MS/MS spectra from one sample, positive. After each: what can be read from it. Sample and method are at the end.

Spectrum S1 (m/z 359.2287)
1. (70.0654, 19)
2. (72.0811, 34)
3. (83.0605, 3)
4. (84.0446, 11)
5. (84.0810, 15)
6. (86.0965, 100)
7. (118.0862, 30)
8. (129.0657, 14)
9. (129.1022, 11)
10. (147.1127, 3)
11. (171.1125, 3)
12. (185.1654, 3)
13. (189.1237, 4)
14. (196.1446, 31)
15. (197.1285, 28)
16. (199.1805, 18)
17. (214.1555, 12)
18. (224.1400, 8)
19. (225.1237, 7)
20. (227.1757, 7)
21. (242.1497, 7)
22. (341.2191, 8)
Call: C16H31N4O5+; most likely C16H30N4O5 as [M+H]+. No structure assigned. Estimated probability 0.99. RT 1.6 min.
Chance of each structure for C16H30N4O5 [M+H]+: Gln-Leu-Val, CC(C)CC(NC(=O)C(N)CCC(N)=O)C(=O)NC(C(=O)O)C(C)C (0.12) | Gln-Ile-Val, CCC(C)C(NC(=O)C(N)CCC(N)=O)C(=O)NC(C(=O)O)C(C)C (0.08) | other (0.80)
Fragment ions: 70.0654 = C4H8N+ | 72.0811 = C4H10N+ | 84.0446 = C4H6NO+ | 84.0810 = C5H10N+ | 86.0965 = C5H12N+ | 118.0862 = C5H12NO2+ | 129.0657 = C5H9N2O2+ | 129.1022 = C6H13N2O+ | 196.1446 = C10H18N3O+ | 197.1285 = C10H17N2O2+ | 199.1805 = C11H23N2O+ | 214.1555 = C10H20N3O2+ | 224.1400 = C11H18N3O2+ | 225.1237 = C11H17N2O3+ | 227.1757 = C12H23N2O2+ | 242.1497 = C11H20N3O3+ | 341.2191 = C16H29N4O4+ (H2O lost)

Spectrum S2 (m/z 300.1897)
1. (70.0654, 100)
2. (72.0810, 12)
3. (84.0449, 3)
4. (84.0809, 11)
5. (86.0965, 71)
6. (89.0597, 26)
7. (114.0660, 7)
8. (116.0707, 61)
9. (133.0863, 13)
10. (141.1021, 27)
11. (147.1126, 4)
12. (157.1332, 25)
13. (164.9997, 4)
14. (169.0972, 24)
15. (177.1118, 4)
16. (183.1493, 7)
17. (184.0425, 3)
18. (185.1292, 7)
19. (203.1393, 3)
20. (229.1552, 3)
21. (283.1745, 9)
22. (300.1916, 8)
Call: C14H26N3O4+; most likely C14H25N3O4 as [M+H]+. No structure assigned. Class: Carboxylic acids and derivatives. Estimated probability 0.99. RT 1.6 min.
Chance of each structure for C14H25N3O4 [M+H]+: Ala-Ile-Pro, CCC(C)C(NC(=O)C(C)N)C(=O)N1CCCC1C(=O)O (0.21) | Ala-Leu-Pro, CC(C)CC(NC(=O)C(C)N)C(=O)N1CCCC1C(=O)O (0.07) | other (0.72)
Fragment ions: 70.0654 = C4H8N+ | 72.0810 = C4H10N+ | 84.0809 = C5H10N+ | 86.0965 = C5H12N+ | 114.0660 = C4H8N3O+ | 116.0707 = C5H10NO2+ | 141.1021 = C7H13N2O+ | 157.1332 = C8H17N2O+ | 169.0972 = C8H13N2O2+ | 183.1493 = C10H19N2O+ | 185.1292 = C9H17N2O2+ | 300.1916 = C14H26N3O4+ (precursor)

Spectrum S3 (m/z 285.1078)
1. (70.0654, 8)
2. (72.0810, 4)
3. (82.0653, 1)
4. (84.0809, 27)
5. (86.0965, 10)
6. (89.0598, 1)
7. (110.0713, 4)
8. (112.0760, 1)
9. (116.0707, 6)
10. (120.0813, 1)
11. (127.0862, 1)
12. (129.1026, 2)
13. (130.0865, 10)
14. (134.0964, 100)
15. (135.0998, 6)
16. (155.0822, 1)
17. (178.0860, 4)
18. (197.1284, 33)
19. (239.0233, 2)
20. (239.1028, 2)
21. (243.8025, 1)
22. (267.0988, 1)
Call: Best formula C12H16N2O6 as [M+H]+; not identified further. RT 1.7 min.
Fragment ions: 70.0654 = C4H8N+ | 84.0809 = C5H10N+ | 86.0965 = C5H12N+ | 116.0707 = C5H10NO2+ | 130.0865 = C6H12NO2+ | 134.0964 = C9H12N+ | 178.0860 = C10H12NO2+ | 197.1284 = C10H17N2O2+ (C2O4 lost)

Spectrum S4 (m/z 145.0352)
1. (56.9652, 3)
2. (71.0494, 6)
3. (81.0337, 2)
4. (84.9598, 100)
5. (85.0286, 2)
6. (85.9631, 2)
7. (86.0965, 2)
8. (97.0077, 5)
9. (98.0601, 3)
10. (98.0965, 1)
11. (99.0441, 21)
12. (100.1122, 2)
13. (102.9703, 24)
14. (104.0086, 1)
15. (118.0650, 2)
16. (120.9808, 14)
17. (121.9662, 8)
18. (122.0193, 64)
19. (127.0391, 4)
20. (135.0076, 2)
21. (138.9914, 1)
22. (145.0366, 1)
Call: Not annotated. RT 1.7 min.

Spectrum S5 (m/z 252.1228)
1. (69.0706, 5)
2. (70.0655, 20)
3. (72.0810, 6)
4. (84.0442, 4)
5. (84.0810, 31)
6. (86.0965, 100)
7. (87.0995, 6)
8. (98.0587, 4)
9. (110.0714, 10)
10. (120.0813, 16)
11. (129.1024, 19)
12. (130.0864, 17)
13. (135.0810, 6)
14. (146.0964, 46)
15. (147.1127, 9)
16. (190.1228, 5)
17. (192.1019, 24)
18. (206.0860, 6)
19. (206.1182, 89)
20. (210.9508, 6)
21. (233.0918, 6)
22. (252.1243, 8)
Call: C13H18NO4+; most likely C13H17NO4 as [M+H]+. No structure assigned. Class: Carboxylic acids and derivatives. Estimated probability 0.92. RT 1.7 min.
Fragment ions: 69.0706 = C5H9+ | 70.0655 = C4H8N+ | 72.0810 = C4H10N+ | 84.0442 = C4H6NO+ | 84.0810 = C5H10N+ | 86.0965 = C5H12N+ | 120.0813 = C8H10N+ | 130.0864 = C6H12NO2+ | 135.0810 = C9H11O+ | 146.0964 = C10H12N+ | 190.1228 = C12H16NO+ (CH2O3 lost) | 192.1019 = C11H14NO2+ (C2H4O2 lost) | 206.1182 = C12H16NO2+ (CH2O2 lost) | 252.1243 = C13H18NO4+ (precursor)
